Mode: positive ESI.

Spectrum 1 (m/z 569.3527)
strong (>30%): 131.070 [C6H11O3+] 157.121 [C9H17O2+]
medium (5-30%): 99.080 [C6H11O+] 103.039 [C4H7O3+] 115.073 133.087 [C6H13O3+] 147.064 189.112 [C9H17O4+] 191.091 [C8H15O5+] 215.163 [C12H23O3+] 233.174 [C12H25O4+] 235.114 297.157 305.194 [C15H29O6+] 355.197 [C15H31O9+] 371.117 [C13H23O12+] 413.232 555.335 [C26H51O12+]
ID: Ion C27H53O12+, likely [M+H]+ of C27H52O12; structure open. Elutes at 4.7 min.

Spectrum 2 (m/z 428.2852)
strong (>30%): 117.091 [C6H13O2+] 175.131 411.258 [C19H39O9+] 428.285 [C19H42NO9+ (precursor)]
medium (5-30%): 103.039 [C4H7O3+] 117.053 131.069 [C6H11O3+] 161.081 [C7H13O4+] 233.173 [C12H25O4+] 237.132 [C10H21O6+] 412.263
weak (<5%): 118.094 175.096 176.135 179.090 219.123 [C10H19O5+] 295.175 413.266
ID: Ion C19H42NO9+, likely [M+NH4]+ of C19H38O9; structure open. Elutes at 3.7 min.

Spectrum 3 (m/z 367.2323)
strong (>30%): 117.054 [C5H9O3+] 117.090 [C6H13O2+] 175.132 [C9H19O3+] 367.233 [C17H35O8+ (precursor)]
medium (5-30%): 118.058 135.064 175.096 [C8H15O4+] 176.138 233.138 [C11H21O5+] 233.175 251.150
weak (<5%): 99.081 [C6H11O+] 115.075 [C6H11O2+] 118.094 176.102 193.106 309.191
ID: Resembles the [M+H]+ spectrum of PPG (5) (CC(O)COC(C)COC(C)COC(C)COC(C)CO, m/z 309.2272); the precursor differs by +C2H2O2. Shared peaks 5, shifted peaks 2. Formula C17H34O8, [M+H]+. The scaffold is a hypothesis. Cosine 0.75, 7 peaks. Elutes at 3.6 min.

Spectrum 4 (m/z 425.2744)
strong (>30%): 117.054 [C5H9O3+]
medium (5-30%): 117.091 [C6H13O2+] 118.056 175.096 [C8H15O4+] 175.132 [C9H19O3+] 233.136 233.175 [C12H25O4+] 425.273 [C20H41O9+ (precursor)]
weak (<5%): 131.069 135.063 157.123 176.102 251.145 251.181 253.128 291.181 [C14H27O6+] 409.245 423.172
ID: Ion C20H41O9+, likely [M+H]+ of C20H40O9; structure open. Elutes at 4.0 min.
Ranked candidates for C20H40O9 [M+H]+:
  CC(O)COC(C)COC(C)COC(C)COC(C)COC(C)COCC(=O)O (in silico): 0.14
  CC(CO)OCC(C)OCC(C)OCC(C)OCC(C)OCC(C)OCC(=O)O (in silico): 0.03
  other: 0.83

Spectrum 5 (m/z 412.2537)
strong (>30%): 103.039 [C4H7O3+] 297.154 [C12H25O8+] 395.227 [C18H35O9+] 412.254 [C18H38NO9+ (precursor)]
medium (5-30%): 131.070 [C6H11O3+] 133.086 [C6H13O3+] 143.070 [C7H11O3+] 143.106 [C8H15O2+] 147.065 [C6H11O4+] 191.091 [C8H15O5+] 235.115 279.144 [C12H23O7+] 337.186 [C15H29O8+] 396.231 397.280
weak (<5%): 99.080 [C6H11O+] 163.097 [C7H15O4+] 298.157
ID: Ion C18H38NO9+, likely [M+NH4]+ of C18H34O9; structure open. Elutes at 3.6 min.

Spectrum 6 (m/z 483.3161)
strong (>30%): 117.054 [C5H9O3+] 117.090 [C6H13O2+] 175.096 [C8H15O4+] 175.132 [C9H19O3+]
medium (5-30%): 118.056 233.138 [C11H21O5+] 233.174 [C12H25O4+] 291.179 [C14H27O6+] 483.318 [C23H47O10+ (precursor)]
weak (<5%): 118.095 157.120 176.098 176.134 251.150 291.215 [C15H31O5+] 309.191 [C14H29O7+] 349.226 467.283
ID: Ion C23H47O10+, likely [M+H]+ of C23H46O10; structure open. Elutes at 4.4 min.
Ranked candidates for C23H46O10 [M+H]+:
  CC(O)COC(C)COC(C)COC(C)COC(C)COC(C)COC(C)COCC(=O)O (in silico): 0.06
  CC(CO)OCC(C)OCC(C)OCC(C)OCC(C)OCC(C)OCC(C)OCC(=O)O (in silico): 0.04
  other: 0.90

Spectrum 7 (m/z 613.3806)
strong (>30%): 99.080 [C6H11O+] 103.038 [C4H7O3+] 157.122 [C9H17O2+]
medium (5-30%): 101.097 [C6H13O+] 115.074 [C6H11O2+] 117.089 131.070 [C6H11O3+] 133.085 [C6H13O3+] 147.067 191.088 215.165 [C12H23O3+] 233.175 [C12H25O4+] 235.117 [C10H19O6+] 341.182 [C14H29O9+] 381.213 [C17H33O9+] 399.223 [C17H35O10+] 457.265 [C20H41O11+] 613.379 [C29H57O13+ (precursor)]
ID: Ion C29H57O13+, likely [M+H]+ of C29H56O13; structure open. Class: Carboxylic acids and derivatives. Elutes at 4.7 min.

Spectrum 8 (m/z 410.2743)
strong (>30%): 157.121 [C9H17O2+] 393.248 [C19H37O8+] 410.275 [C19H40NO8+ (precursor)]
medium (5-30%): 99.080 [C6H11O+] 103.039 [C4H7O3+] 115.075 [C6H11O2+] 117.091 [C6H13O2+] 158.126 175.131 215.164 [C12H23O3+] 219.119 237.132 [C10H21O6+] 277.161 394.251
weak (<5%): 161.081 179.092 216.167 233.174 [C12H25O4+]
ID: Ion C19H40NO8+, likely [M+NH4]+ of C19H36O8; structure open. Class: Carboxylic acids and derivatives. Elutes at 4.5 min.

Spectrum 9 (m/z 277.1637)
strong (>30%): 99.081 [C6H11O+] 103.040 [C4H7O3+] 157.122 [C9H17O2+]
medium (5-30%): 81.071 100.082 101.098 115.075 [C6H11O2+] 121.049 [C4H9O4+] 158.122 161.077 179.091 [C7H15O5+] 277.160
weak (<5%): 90.092 117.092 118.034 173.078 183.059 224.065
ID: Ion C13H25O6+, likely [M+H]+ of C13H24O6; structure open. Elutes at 3.6 min.

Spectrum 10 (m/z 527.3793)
strong (>30%): 117.091 [C6H13O2+] 175.131 233.175 [C12H25O4+] 527.381 [C26H55O10+ (precursor)]
medium (5-30%): 99.080 [C6H11O+] 103.077 115.075 [C6H11O2+] 133.086 [C6H13O3+] 157.123 [C9H17O2+] 161.118 [C8H17O3+] 176.136 219.157 [C11H23O4+] 277.200 [C14H29O5+] 291.218 [C15H31O5+] 295.213 [C14H31O6+] 353.253 [C17H37O7+] 371.123 511.342
ID: Ion C26H55O10+, likely [M+H]+ of C26H54O10; structure open. Class: Organooxygen compounds. Elutes at 4.6 min.

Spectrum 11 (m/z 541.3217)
strong (>30%): 103.040 [C4H7O3+] 117.089 131.070 [C6H11O3+] 157.121 [C9H17O2+] 385.208 [C16H33O10+]
medium (5-30%): 99.078 133.085 [C6H13O3+] 147.063 175.131 189.110 191.091 [C8H15O5+] 207.117 [C16H15+] 233.177 235.114 247.155 [C12H23O5+] 425.241 [C19H37O10+] 527.307 [C24H47O12+] 541.314
ID: Ion C25H49O12+, likely [M+H]+ of C25H48O12; structure open. Class: Carboxylic acids and derivatives. Elutes at 4.1 min.

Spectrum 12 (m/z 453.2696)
strong (>30%): 99.080 [C6H11O+] 103.038 [C4H7O3+] 117.090 [C6H13O2+] 131.070 [C6H11O3+] 157.123 [C9H17O2+] 175.131 [C9H19O3+] 297.153 [C12H25O8+]
medium (5-30%): 133.086 [C6H13O3+] 147.064 [C6H11O4+] 147.101 [C7H15O3+] 189.110 235.118 [C10H19O6+] 247.153 [C12H23O5+] 265.150 279.145 [C12H23O7+] 439.246 450.261 451.268
ID: The ion is C21H41O10+. Elutes at 4.0 min.

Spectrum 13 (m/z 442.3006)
strong (>30%): 117.054 [C5H9O3+] 425.274 [C20H41O9+]
medium (5-30%): 117.091 [C6H13O2+] 131.069 175.095 [C8H15O4+] 175.133 [C9H19O3+] 233.137 [C11H21O5+] 233.174 [C12H25O4+] 426.278 442.300
weak (<5%): 118.057 176.102 176.134 234.140 251.148 [C11H23O6+] 251.182 291.181 427.283
ID: Ion C20H44NO9+, likely [M+NH4]+ of C20H40O9; structure open. Elutes at 4.0 min.
Ranked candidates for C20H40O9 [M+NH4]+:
  CC(O)COC(C)COC(C)COC(C)COC(C)COC(C)COCC(=O)O (in silico): 0.15
  CC(CO)OCC(C)OCC(C)OCC(C)OCC(C)OCC(C)OCC(=O)O (in silico): 0.05
  other: 0.80

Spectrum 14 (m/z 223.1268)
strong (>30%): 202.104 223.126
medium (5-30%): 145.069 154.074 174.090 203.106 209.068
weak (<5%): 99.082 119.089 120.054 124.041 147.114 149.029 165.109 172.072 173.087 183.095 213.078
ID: No annotation. Elutes at 5.1 min.

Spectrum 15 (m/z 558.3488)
strong (>30%): 558.348 [C25H52NO12+ (precursor)]
medium (5-30%): 103.038 [C4H7O3+] 157.122 [C9H17O2+] 385.208 [C16H33O10+] 541.324 [C25H49O12+] 543.375
weak (<5%): 99.080 [C6H11O+] 117.090 [C6H13O2+] 131.070 [C6H11O3+] 133.085 [C6H13O3+] 175.133 [C9H19O3+] 191.090 [C8H15O5+] 233.174 [C12H25O4+] 367.194 [C16H31O9+] 425.238 [C19H37O10+] 443.249 [C19H39O11+] 455.178 542.323
ID: Ion C25H52NO12+, likely [M+NH4]+ of C25H48O12; structure open. Class: Carboxylic acids and derivatives. Elutes at 4.1 min.

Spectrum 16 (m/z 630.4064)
strong (>30%): 630.405 [C29H60NO13+ (precursor)]
medium (5-30%): 99.080 [C6H11O+] 103.039 [C4H7O3+] 115.075 [C6H11O2+] 117.090 [C6H13O2+] 157.121 [C9H17O2+] 175.131
weak (<5%): 117.053 [C5H9O3+] 133.084 147.063 205.107 [C9H17O5+] 215.163 [C12H23O3+] 233.173 [C12H25O4+] 235.118 [C10H19O6+] 291.217 [C15H31O5+] 399.223 [C17H35O10+] 457.261 [C20H41O11+] 613.384 [C29H57O13+]
ID: Ion C29H60NO13+, likely [M+NH4]+ of C29H56O13; structure open. Class: Carboxylic acids and derivatives. Elutes at 4.8 min.

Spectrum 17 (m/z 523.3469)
strong (>30%): 99.080 [C6H11O+] 157.122 [C9H17O2+]
medium (5-30%): 101.095 [C6H13O+] 115.074 [C6H11O2+] 117.053 [C5H9O3+] 117.090 [C6H13O2+] 158.125 175.132 [C9H19O3+] 215.163 [C12H23O3+] 251.147 273.203
weak (<5%): 100.086 175.096 [C8H15O4+] 233.139 291.176 309.189 [C14H29O7+] 367.232 523.343 [C26H51O10+ (precursor)]
ID: Ion C26H51O10+, likely [M+H]+ of C26H50O10; structure open. Elutes at 5.6 min.

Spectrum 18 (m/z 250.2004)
strong (>30%): 157.122 [C9H17O2+] 233.174 [C12H25O4+]
medium (5-30%): 99.080 [C6H11O+] 117.091 [C6H13O2+] 234.177
weak (<5%): 101.094 115.075 158.125 175.131 215.164
ID: Ion C12H28NO4+, likely [M+NH4]+ of C12H24O4; structure open. Elutes at 3.7 min.

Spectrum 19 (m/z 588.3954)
strong (>30%): 588.394 [C27H58NO12+ (precursor)]
medium (5-30%): 117.091 [C6H13O2+] 175.132 [C9H19O3+] 233.174 [C12H25O4+] 291.215 [C15H31O5+] 571.367 [C27H55O12+] 572.376
weak (<5%): 103.039 [C4H7O3+] 117.054 [C5H9O3+] 118.094 131.070 [C6H11O3+] 133.085 [C6H13O3+] 157.120 189.108 205.106 [C9H17O5+] 339.203 [C15H31O8+] 371.224 586.381
ID: Ion C27H58NO12+, likely [M+NH4]+ of C27H54O12; structure open. Elutes at 4.4 min.

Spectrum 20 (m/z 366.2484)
strong (>30%): 157.122 [C9H17O2+] 349.222 [C17H33O7+]
medium (5-30%): 99.080 [C6H11O+] 115.076 [C6H11O2+] 117.054 [C5H9O3+] 117.091 [C6H13O2+] 158.124 175.131 193.107 [C8H17O5+] 215.163 [C12H23O3+] 233.138 [C11H21O5+] 251.148 [C11H23O6+] 350.225 366.249 [C17H36NO7+ (precursor)]
weak (<5%): 175.096 [C8H15O4+] 216.166 291.179 [C14H27O6+] 351.222
ID: Ion C17H36NO7+, likely [M+NH4]+ of C17H32O7; structure open. Elutes at 4.5 min.

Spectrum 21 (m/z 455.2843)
strong (>30%): 103.038 [C4H7O3+] 117.090 [C6H13O2+] 175.132 [C9H19O3+] 233.174 [C12H25O4+] 455.283 [C21H43O10+ (precursor)]
medium (5-30%): 99.080 [C6H11O+] 101.059 [C5H9O2+] 117.053 118.092 119.069 147.066 [C6H11O4+] 165.073 176.137 205.106 [C9H17O5+] 234.175 263.149 [C12H23O6+] 281.158 [C12H25O7+] 441.309
ID: Ion C21H43O10+, likely [M+H]+ of C21H42O10; structure open. Elutes at 3.8 min.

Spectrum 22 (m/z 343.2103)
strong (>30%): 261.185 [C17H25O2+] 279.195 [C17H27O3+] 325.201 [C18H29O5+] 343.211 [C18H31O6+ (precursor)]
medium (5-30%): 119.083 135.079 149.096 [C10H13O+] 163.072 163.109 215.180 [C16H23+] 225.162 [C17H21+] 243.173 [C17H23O+] 262.188 280.198 289.181 [C18H25O3+] 297.209 307.191 [C18H27O4+] 326.205
ID: The ion is C18H31O6+. Elutes at 4.6 min.

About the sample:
Mass spectrometer: maXis
Run type: blank
Dataset: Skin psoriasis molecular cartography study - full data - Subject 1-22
